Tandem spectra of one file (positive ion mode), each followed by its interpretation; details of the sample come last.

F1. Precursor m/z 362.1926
56.050 4.2 [C3H6N+]
70.065 11.1 [C4H8N+]
72.081 8.6 [C4H10N+]
74.060 18.5 [C3H8NO+]
84.044 14.4 [C4H6NO+]
84.081 15.1 [C5H10N+]
86.097 100.0 [C5H12N+]
101.071 6.5 [C4H9N2O+]
102.055 32.1 [C4H8NO2+]
110.071 6.5 [C5H8N3+]
116.071 6.8 [C5H10NO2+]
118.086 4.2 [C5H12NO2+]
120.065 49.5 [C4H10NO3+]
129.066 6.1 [C5H9N2O2+]
129.102 10.5 [C6H13N2O+]
142.123 4.2 [C8H16NO+]
148.061 8.9 [C5H10NO4+]
187.144 48.3 [C9H19N2O2+]
197.129 33.5 [C10H17N2O2+]
201.105 4.1
201.122 14.2
213.087 7.1 [C9H13N2O4+]
215.139 83.7 [C10H19N2O3+]
225.123 7.1 [C11H17N2O3+]
231.098 10.3 [C9H15N2O5+]
243.134 18.9 [C11H19N2O4+]
326.172 14.4 [C15H24N3O5+ (loss of 2 H2O)]
337.975 4.0
Result: Ion C15H28N3O7+, likely [M+H]+ of C15H27N3O7; structure open. Class: Polypeptides. tR 0.5 min.
Structure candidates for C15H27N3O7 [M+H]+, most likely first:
  Leu-Thr-Glu, CC(C)CC(N)C(=O)NC(C(=O)NC(CCC(=O)O)C(=O)O)C(C)O: 0.12
  Ile-Thr-Glu, CCC(C)C(N)C(=O)NC(C(=O)NC(CCC(=O)O)C(=O)O)C(C)O: 0.09
  other: 0.79

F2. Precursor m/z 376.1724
70.065 16.4 [C4H8N+]
72.081 25.7 [C4H10N+]
84.045 21.9 [C4H6NO+]
84.081 34.4 [C5H10N+]
86.096 59.1 [C5H12N+]
102.055 13.1 [C4H8NO2+]
110.072 7.1 [C5H8N3+]
116.071 13.9 [C5H10NO2+]
118.086 27.5 [C5H12NO2+]
120.080 5.1
121.930 6.5
129.102 10.4 [C6H13N2O+]
130.050 8.7 [C5H8NO3+]
130.086 14.2 [C6H12NO2+]
134.045 12.0 [C4H8NO4+]
147.113 6.0 [C6H15N2O2+]
148.061 26.5 [C5H10NO4+]
183.113 10.0 [C9H15N2O2+]
197.128 16.6 [C10H17N2O2+]
201.123 100.0 [C9H17N2O3+]
215.139 10.8 [C10H19N2O3+]
229.118 15.2 [C10H17N2O4+]
231.097 6.8 [C9H15N2O5+]
241.082 10.6 [C10H13N2O5+]
276.076 10.2
Result: Ion C15H26N3O8+, likely [M+H]+ of C15H25N3O8; structure open. tR 0.5 min.

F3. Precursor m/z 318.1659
70.066 7.1 [C4H8N+]
72.081 29.5 [C4H10N+]
84.045 4.7 [C4H6NO+]
84.081 14.7 [C5H10N+]
86.097 100.0 [C5H12N+]
102.055 10.1 [C4H8NO2+]
110.071 5.2 [C5H8N3+]
116.071 4.4 [C5H10NO2+]
129.102 8.3 [C6H13N2O+]
130.050 6.4 [C5H8NO3+]
130.087 4.1 [C6H12NO2+]
143.118 23.2 [C7H15N2O+]
148.060 15.9 [C5H10NO4+]
155.082 6.5 [C7H11N2O2+]
157.134 31.6 [C8H17N2O+]
158.092 9.3 [C6H12N3O2+]
171.113 6.3 [C8H15N2O2+]
171.149 8.3 [C9H19N2O+]
173.092 13.3 [C7H13N2O3+]
185.129 10.3 [C9H17N2O2+]
185.165 15.1 [C10H21N2O+]
197.128 7.1 [C10H17N2O2+]
201.087 10.5 [C8H13N2O4+]
201.123 5.1 [C9H17N2O3+]
205.082 8.5 [C7H13N2O5+]
213.160 5.3 [C11H21N2O2+]
229.118 6.3 [C10H17N2O4+ (loss of C3H7NO2)]
Result: Ion C13H24N3O6+, likely [M+H]+ of C13H23N3O6; structure open. Class: Polypeptides. tR 0.5 min.

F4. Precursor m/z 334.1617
60.045 10.5 [C2H6NO+]
70.065 22.8 [C4H8N+]
72.081 13.1 [C4H10N+]
74.060 13.6 [C3H8NO+]
84.045 9.0 [C4H6NO+]
84.081 40.7 [C5H10N+]
85.084 4.1
86.097 85.3 [C5H12N+]
87.055 6.7 [C3H7N2O+]
87.900 5.2
88.040 4.1 [C3H6NO2+]
101.071 10.0 [C4H9N2O+]
102.055 4.9 [C4H8NO2+]
110.071 15.1 [C5H8N3+]
116.071 15.1 [C5H10NO2+]
118.086 5.0 [C5H12NO2+]
128.107 4.5 [C7H14NO+]
129.102 14.7 [C6H13N2O+]
130.086 10.2 [C6H12NO2+]
136.076 9.1 [C8H10NO+]
144.065 5.4 [C6H10NO3+]
153.066 4.8 [C7H9N2O2+]
159.112 4.7 [C7H15N2O2+]
164.082 5.4 [C8H10N3O+]
168.839 4.7
173.128 100.0 [C8H17N2O2+]
185.093 7.5 [C8H13N2O3+]
187.144 46.2 [C9H19N2O2+]
189.087 15.0 [C7H13N2O4+]
201.124 28.0 [C9H17N2O3+]
215.139 11.8 [C10H19N2O3+]
217.081 15.7 [C8H13N2O5+]
321.273 4.6
Result: Ion C13H24N3O7+, likely [M+H]+ of C13H23N3O7; structure open. tR 0.5 min.

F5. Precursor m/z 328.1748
70.065 5.4 [C4H8N+]
84.081 10.8 [C5H10N+]
86.097 4.7 [C5H12N+]
87.044 100.0 [C4H7O2+]
117.055 5.0 [C5H9O3+]
120.081 12.0 [C8H10N+]
123.044 8.1 [C7H7O2+]
130.086 5.1 [C6H12NO2+]
132.081 7.5 [C9H10N+]
146.117 4.3 [C7H16NO2+]
155.071 9.2 [C8H11O3+]
166.086 14.6 [C9H12NO2+]
178.086 8.3 [C10H12NO2+]
183.065 28.1 [C9H11O4+]
222.092 6.2
264.123 9.5 [C14H18NO4+ (loss of C2H8O2)]
282.134 7.8 [C14H20NO5+ (loss of C2H6O)]
292.117 8.4
310.129 14.0
328.176 46.5 [precursor]
Result: Ion formula C16H26NO6+; adduct and structure open. tR 0.5 min.

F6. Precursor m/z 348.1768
60.045 7.9 [C2H6NO+]
70.065 20.2 [C4H8N+]
72.081 37.7 [C4H10N+]
74.060 20.3 [C3H8NO+]
82.065 5.9 [C5H8N+]
84.045 19.9 [C4H6NO+]
84.081 34.2 [C5H10N+]
86.097 100.0 [C5H12N+]
101.071 13.4 [C4H9N2O+]
102.055 12.7 [C4H8NO2+]
106.050 17.4 [C3H8NO3+]
110.071 11.7 [C5H8N3+]
116.071 6.1 [C5H10NO2+]
118.086 6.1 [C5H12NO2+]
120.066 11.8 [C4H10NO3+]
128.070 10.5 [C6H10NO2+]
128.107 6.1 [C7H14NO+]
129.102 13.5 [C6H13N2O+]
129.138 5.8 [C7H17N2+]
130.050 8.9 [C5H8NO3+]
130.086 12.1 [C6H12NO2+]
142.123 9.6 [C8H16NO+]
147.112 5.8 [C6H15N2O2+]
148.060 10.0 [C5H10NO4+]
173.129 55.8 [C8H17N2O2+]
183.113 6.7 [C9H15N2O2+]
187.144 98.2 [C9H19N2O2+]
197.128 12.7 [C10H17N2O2+]
201.123 28.3 [C9H17N2O3+]
215.139 41.2 [C10H19N2O3+]
229.118 5.8 [C10H17N2O4+]
235.092 11.1 [C8H15N2O6+]
243.135 6.2 [C11H19N2O4+]
256.130 73.2 [C11H18N3O4+ (loss of C3H8O3)]
303.108 6.5
348.177 9.4 [precursor]
Result: Ion C14H26N3O7+, likely [M+H]+ of C14H25N3O7; structure open. Class: Polypeptides. tR 0.4 min.
Structure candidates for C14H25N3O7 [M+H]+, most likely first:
  Ile-Thr-Asp, CCC(C)C(N)C(=O)NC(C(=O)NC(CC(=O)O)C(=O)O)C(C)O: 0.10
  Leu-Thr-Asp, CC(C)CC(N)C(=O)NC(C(=O)NC(CC(=O)O)C(=O)O)C(C)O: 0.07
  other: 0.83

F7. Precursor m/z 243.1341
69.070 6.1 [C5H9+]
84.045 72.0 [C4H6NO+]
86.097 100.0 [C5H12N+]
129.066 36.7 [C5H9N2O2+]
132.102 46.4 [C6H14NO2+]
169.134 4.5 [C9H17N2O+ (loss of C2H2O3)]
197.129 96.0 [C10H17N2O2+ (loss of CH2O2)]
243.134 11.5 [precursor]
Result: Ion formula C11H19N2O4+; adduct and structure open. Class: Carboxylic acids and derivatives. tR 0.6 min.

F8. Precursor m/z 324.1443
60.045 3.0 [C2H6NO+]
69.034 2.6 [C4H5O+]
70.065 23.2 [C4H8N+]
72.081 5.9 [C4H10N+]
74.060 2.8 [C3H8NO+]
84.045 5.9 [C4H6NO+]
84.081 28.3 [C5H10N+]
85.029 2.8 [C4H5O2+]
86.097 11.7 [C5H12N+]
95.049 2.4 [C6H7O+]
107.049 4.1 [C7H7O+]
108.082 3.5 [C7H10N+]
110.072 7.4
111.044 3.4 [C6H7O2+]
116.071 5.3 [C5H10NO2+]
122.097 3.2 [C8H12N+]
129.102 3.9
130.086 8.7 [C6H12NO2+]
136.076 5.9 [C8H10NO+]
156.077 2.9
164.107 4.0 [C10H14NO+]
169.049 2.5 [C8H9O4+]
173.060 4.0 [C11H9O2+]
207.065 4.6 [C11H11O4+]
207.113 2.9
208.096 6.6 [C11H14NO3+]
212.107 5.1 [C14H14NO+]
214.808 2.8
224.127 3.4
234.110 2.9
242.118 2.8 [C15H16NO2+ (loss of CH6O4)]
260.129 5.5
276.124 8.9 [C15H18NO4+ (loss of CH4O2)]
288.122 2.8 [C16H18NO4+ (loss of 2 H2O)]
306.135 11.2 [C16H20NO5+ (loss of H2O)]
324.145 100.0 [precursor]
Result: Ion formula probably C16H22NO6+. tR 0.4 min.

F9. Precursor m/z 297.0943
56.050 1.7 [C3H6N+]
60.045 2.5 [C2H6NO+]
69.070 2.0 [C5H9+]
70.066 7.7 [C4H8N+]
72.081 3.5 [C4H10N+]
84.044 2.4 [C4H6NO+]
84.081 19.7 [C5H10N+]
86.096 8.0
88.039 1.9 [C3H6NO2+]
110.071 5.3 [C5H8N3+]
114.066 1.5 [C4H8N3O+]
116.071 4.2 [C5H10NO2+]
117.073 1.7
120.081 5.6
124.029 1.7
129.102 3.2
130.086 4.9
136.076 7.6
142.122 2.9
156.077 2.4 [C6H10N3O2+]
165.055 2.6
167.082 1.6 [C8H11N2O2+]
182.081 4.4
193.098 2.0
193.881 1.5
193.934 1.9
205.097 1.5
206.055 2.0
206.117 3.1
207.063 6.1 [C7H7N6O2+ (loss of C3H6O3)]
213.197 1.8
224.238 1.7
251.141 1.9
279.083 21.0 [C10H11N6O4+ (loss of H2O)]
281.761 1.7
297.094 100.0 [precursor]
Result: Formula only (level 4): C10H12N6O5, [M+H]+. tR 0.5 min.

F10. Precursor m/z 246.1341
58.066 6.1 [C3H8N+]
72.081 27.4 [C4H10N+]
84.081 19.2 [C5H10N+]
86.097 32.2 [C5H12N+]
87.032 8.0
88.039 4.8 [C3H6NO2+]
98.097 6.3 [C6H12N+]
112.112 13.9 [C7H14N+]
129.102 11.6
129.139 7.4
130.086 5.7 [C6H12NO2+]
131.058 21.8
146.165 9.3
147.113 9.8
154.050 4.4
154.086 5.7 [C8H12NO2+ (loss of C3H8O3)]
158.081 8.8 [C7H12NO3+ (loss of C4H8O2)]
164.107 5.6 [C10H14NO+ (loss of CH6O4)]
172.097 11.8 [C8H14NO3+ (loss of C3H6O2)]
182.118 23.6 [C10H16NO2+ (loss of CH2O2 + H2O)]
183.113 4.9
190.071 5.2 [C7H12NO5+ (loss of C4H8)]
200.128 100.0 [C10H18NO3+ (loss of CH2O2)]
210.113 4.5 [C11H16NO3+ (loss of 2 H2O)]
218.139 13.1 [C10H20NO4+ (loss of CO)]
228.122 54.3 [C11H18NO4+ (loss of H2O)]
229.155 30.8
246.134 40.1 [precursor]
Result: Ion formula C11H20NO5+; adduct and structure open. Class: Carboxylic acids and derivatives. tR 0.4 min.

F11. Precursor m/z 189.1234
72.081 7.9 [C4H10N+]
75.056 20.8 [C2H7N2O+]
84.081 5.9 [C5H10N+]
86.097 100.0 [C5H12N+]
118.086 4.1 [C5H12NO2+ (loss of C3H5NO)]
132.102 49.2 [C6H14NO2+ (loss of C2H3NO)]
143.118 78.9 [C7H15N2O+ (loss of CH2O2)]
189.123 4.7 [precursor]
Result: Ion formula C8H17N2O3+; adduct and structure open. Class: Carboxylic acids and derivatives. Possibly formed in the source. tR 0.5 min.

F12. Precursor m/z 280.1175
70.066 6.4 [C4H8N+]
84.045 5.4 [C4H6NO+]
84.081 23.2 [C5H10N+]
85.028 7.9 [C4H5O2+]
86.096 12.6 [C5H12N+]
87.032 11.1
91.054 18.4 [C7H7+]
103.054 6.0 [C8H7+]
107.049 4.6 [C7H7O+]
108.044 6.9 [C6H6NO+]
115.039 4.1 [C5H7O3+]
120.081 63.5 [C8H10N+]
130.065 17.2 [C9H8N+]
130.086 6.4 [C6H12NO2+]
131.049 6.2 [C9H7O+]
131.058 23.3
132.081 22.7 [C9H10N+]
144.081 9.3 [C10H10N+]
156.081 16.7 [C11H10N+]
162.092 4.4 [C10H12NO+]
166.086 5.1 [C9H12NO2+]
174.091 4.8 [C11H12NO+]
176.071 4.6 [C10H10NO2+]
178.086 4.1 [C10H12NO2+]
198.092 20.0 [C13H12NO+ (loss of CH6O4)]
216.102 22.7 [C13H14NO2+ (loss of CH2O2 + H2O)]
234.113 100.0 [C13H16NO3+ (loss of CH2O2)]
244.098 9.9
252.123 7.6 [C13H18NO4+ (loss of CO)]
262.107 79.5 [C14H16NO4+ (loss of H2O)]
280.118 61.9 [precursor]
Result: Ion formula C14H18NO5+; adduct and structure open. Class: Carboxylic acids and derivatives. tR 0.5 min.

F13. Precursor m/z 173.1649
71.049 7.8 [C4H7O+]
86.097 100.0 [C5H12N+ (loss of C4H9NO)]
100.076 10.7 [C5H10NO+ (loss of C4H11N)]
103.123 8.2 [C5H15N2+ (loss of C4H6O)]
114.091 5.6 [C6H12NO+ (loss of C3H9N)]
156.138 48.0 [C9H18NO+ (loss of NH3)]
173.165 61.1 [precursor]
Result: Ion C9H21N2O+, likely [M+H]+ of C9H20N2O; structure open. Class: Carboximidic acids and derivatives. tR 0.5 min.
Structure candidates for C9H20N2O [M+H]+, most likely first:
  N-(5-aminopentyl)butanamide, CCCC(=O)NCCCCCN (in silico): 0.11
  N-(5-aminopentyl)-2-methylpropanamide, CC(C)C(=O)NCCCCCN: 0.05
  other: 0.84

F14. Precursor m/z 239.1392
70.065 8.5 [C4H8N+]
82.065 17.9 [C5H8N+]
84.045 4.4 [C4H6NO+]
84.081 83.4 [C5H10N+]
86.096 10.2 [C5H12N+]
87.044 5.2 [C4H7O2+]
110.060 16.5 [C6H8NO+]
110.071 8.6
130.086 31.3 [C6H12NO2+]
136.076 54.3 [C8H10NO+]
147.044 4.2 [C9H7O2+ (loss of C3H12N2O)]
148.112 56.1 [C10H14N+ (loss of C2H5NO3)]
165.055 21.3 [C9H9O3+ (loss of C3H10N2)]
166.123 6.3 [C10H16NO+ (loss of C2H3NO2)]
175.123 100.0 [C11H15N2+ (loss of CH2O2 + H2O)]
176.071 4.5 [C10H10NO2+ (loss of C2H9NO)]
176.107 31.0 [C11H14NO+ (loss of CH5NO2)]
179.056 12.2
182.081 30.1 [C9H12NO3+ (loss of C3H7N)]
193.002 5.8
193.097 25.9 [C10H13N2O2+ (loss of C2H6O)]
193.134 11.0 [C11H17N2O+ (loss of CH2O2)]
194.080 4.6 [C10H12NO3+ (loss of C2H7N)]
194.117 4.9 [C11H16NO2+ (loss of CH3NO)]
211.144 67.7 [C11H19N2O2+ (loss of CO)]
221.092 5.8
221.128 4.9 [C12H17N2O2+ (loss of H2O)]
224.090 33.1
239.139 89.7 [precursor]
Result: Ion formula probably C12H19N2O3+. tR 0.4 min.

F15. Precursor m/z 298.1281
69.034 4.4 [C4H5O+]
70.065 17.2 [C4H8N+]
72.081 6.3 [C4H10N+]
84.045 4.3 [C4H6NO+]
84.081 26.0 [C5H10N+]
85.028 5.5 [C4H5O2+]
86.097 11.8 [C5H12N+]
87.032 5.1
87.044 4.8 [C4H7O2+]
91.054 16.4 [C7H7+]
110.071 7.3
115.037 21.6
120.081 45.5 [C8H10N+]
128.071 4.3 [C6H10NO2+]
130.065 11.9 [C9H8N+]
131.058 15.0
132.081 17.2 [C9H10N+]
136.062 19.7
144.081 11.7 [C10H10N+]
156.081 13.7 [C11H10N+]
166.087 11.8 [C9H12NO2+]
178.086 6.0 [C10H12NO2+]
198.092 13.5 [C13H12NO+]
206.078 25.7
208.096 4.2 [C11H14NO3+ (loss of C3H6O3)]
211.108 4.8
216.102 20.0 [C13H14NO2+ (loss of CH6O4)]
234.113 100.0 [C13H16NO3+ (loss of CH2O2 + H2O)]
239.114 4.8
244.098 7.6 [C14H14NO3+ (loss of 3 H2O)]
252.123 12.1 [C13H18NO4+ (loss of CH2O2)]
255.307 4.2
262.108 85.9 [C14H16NO4+ (loss of 2 H2O)]
280.089 5.9
280.118 93.5 [C14H18NO5+ (loss of H2O)]
298.127 40.1 [precursor]
Result: Ion C14H20NO6+, likely [M+H]+ of C14H19NO6; structure open. Class: Carboxylic acids and derivatives. tR 0.5 min.
Structure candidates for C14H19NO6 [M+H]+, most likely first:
  O=C(O)C(Cc1ccccc1)NCC1(O)OCC(O)C1O: 0.24
  O=C(O)C(Cc1ccccc1)NCC(=O)C(O)C(O)CO: 0.19
  other: 0.57

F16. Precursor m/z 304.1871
70.066 20.3 [C4H8N+]
72.081 8.6 [C4H10N+]
74.060 12.2 [C3H8NO+]
84.045 6.1 [C4H6NO+]
84.081 20.6 [C5H10N+]
86.097 100.0 [C5H12N+]
101.071 7.4 [C4H9N2O+]
107.049 17.5 [C7H7O+]
110.071 17.2 [C5H8N3+]
116.071 12.1 [C5H10NO2+]
120.065 4.6 [C4H10NO3+]
127.087 4.3 [C6H11N2O+]
143.118 15.0 [C7H15N2O+]
152.082 6.7 [C7H10N3O+]
156.077 4.4 [C6H10N3O2+]
157.134 40.0 [C8H17N2O+]
185.128 14.0 [C9H17N2O2+]
187.144 44.6 [C9H19N2O2+]
191.103 5.1 [C7H15N2O4+]
198.087 15.1
201.124 9.9 [C9H17N2O3+]
209.129 4.6 [C11H17N2O2+ (loss of C2H9NO3)]
215.139 17.6 [C10H19N2O3+ (loss of C3H7NO2)]
286.176 5.7 [C13H24N3O4+ (loss of H2O)]
Result: Ion C13H26N3O5+, likely [M+H]+ of C13H25N3O5; structure open. Class: Polypeptides. tR 0.6 min.
Structure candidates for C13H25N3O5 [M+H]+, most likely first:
  Ile-Ala-Thr, CCC(C)C(N)C(=O)NC(C)C(=O)NC(C(=O)O)C(C)O: 0.23
  Leu-Ala-Thr, CC(C)CC(N)C(=O)NC(C)C(=O)NC(C(=O)O)C(C)O: 0.06
  other: 0.71

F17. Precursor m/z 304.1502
70.066 28.2 [C4H8N+]
72.081 28.8 [C4H10N+]
84.045 11.4 [C4H6NO+]
84.081 32.8 [C5H10N+]
86.097 100.0 [C5H12N+]
102.055 4.4 [C4H8NO2+]
107.049 43.5 [C7H7O+]
110.071 36.5 [C5H8N3+]
116.071 12.3 [C5H10NO2+]
118.086 10.6 [C5H12NO2+]
120.066 7.3 [C4H10NO3+]
120.081 5.6 [C8H10N+]
129.102 13.3 [C6H13N2O+]
130.050 6.8 [C5H8NO3+]
130.086 5.7 [C6H12NO2+]
136.076 6.3 [C8H10NO+]
141.066 9.0 [C6H9N2O2+]
143.118 71.3 [C7H15N2O+]
147.114 4.2 [C6H15N2O2+]
152.082 22.6 [C7H10N3O+]
156.076 16.5 [C6H10N3O2+]
157.134 60.7 [C8H17N2O+]
159.076 6.7 [C6H11N2O3+]
171.113 15.0 [C8H15N2O2+]
173.093 4.2 [C7H13N2O3+]
174.160 11.2 [C8H20N3O+]
175.119 5.4
180.077 10.1
185.128 12.0 [C9H17N2O2+]
187.072 7.1 [C7H11N2O4+]
187.144 5.8 [C9H19N2O2+]
198.088 61.3 [C8H12N3O3+]
201.123 10.5 [C9H17N2O3+]
204.018 6.1
276.182 5.6
286.175 4.6
Result: Ion C12H22N3O6+, likely [M+H]+ of C12H21N3O6; structure open. tR 0.5 min.

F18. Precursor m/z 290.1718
60.045 8.2 [C2H6NO+]
70.066 17.1 [C4H8N+]
72.081 14.6 [C4H10N+]
74.061 9.5 [C3H8NO+]
81.034 7.5 [C5H5O+]
84.081 32.8 [C5H10N+]
86.096 68.9 [C5H12N+]
87.055 8.9 [C3H7N2O+]
95.105 4.9
102.056 7.0 [C4H8NO2+]
110.072 10.7 [C5H8N3+]
116.071 6.7 [C5H10NO2+]
120.066 12.0 [C4H10NO3+]
127.040 5.5 [C6H7O3+]
128.106 5.2
129.102 6.1 [C6H13N2O+]
130.087 7.0 [C6H12NO2+]
143.118 60.2 [C7H15N2O+]
145.097 5.4 [C6H13N2O2+]
165.056 6.6
171.114 8.8 [C8H15N2O2+]
173.129 100.0 [C8H17N2O2+]
173.217 4.8
174.039 7.3
175.119 10.2
187.145 8.3 [C9H19N2O2+]
201.123 23.2 [C9H17N2O3+ (loss of C3H7NO2)]
215.140 7.1
272.059 5.1
272.160 7.1 [C12H22N3O4+ (loss of H2O)]
Result: Ion C12H24N3O5+, likely [M+H]+ of C12H23N3O5; structure open. tR 0.5 min.
Structure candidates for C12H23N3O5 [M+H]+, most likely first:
  Gly-Thr-Ile, CCC(C)C(NC(=O)C(NC(=O)CN)C(C)O)C(=O)O: 0.08
  Ser-Ala-Ile, CCC(C)C(NC(=O)C(C)NC(=O)C(N)CO)C(=O)O: 0.04
  Gly-Ile-Thr, CCC(C)C(NC(=O)CN)C(=O)NC(C(=O)O)C(C)O: 0.04
  other: 0.84

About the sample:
Source: Homo sapiens
Instrument: Q Exactive
Sample: clinical group: rheumatoid arthritis; time: day 0 of diet; treatment: Rox diet; material: feces
Title: Pilot Data - Human Rheumatoid arthritis
Keywords: blood serum, blood plasma, fecal, human, metabolomics
MassIVE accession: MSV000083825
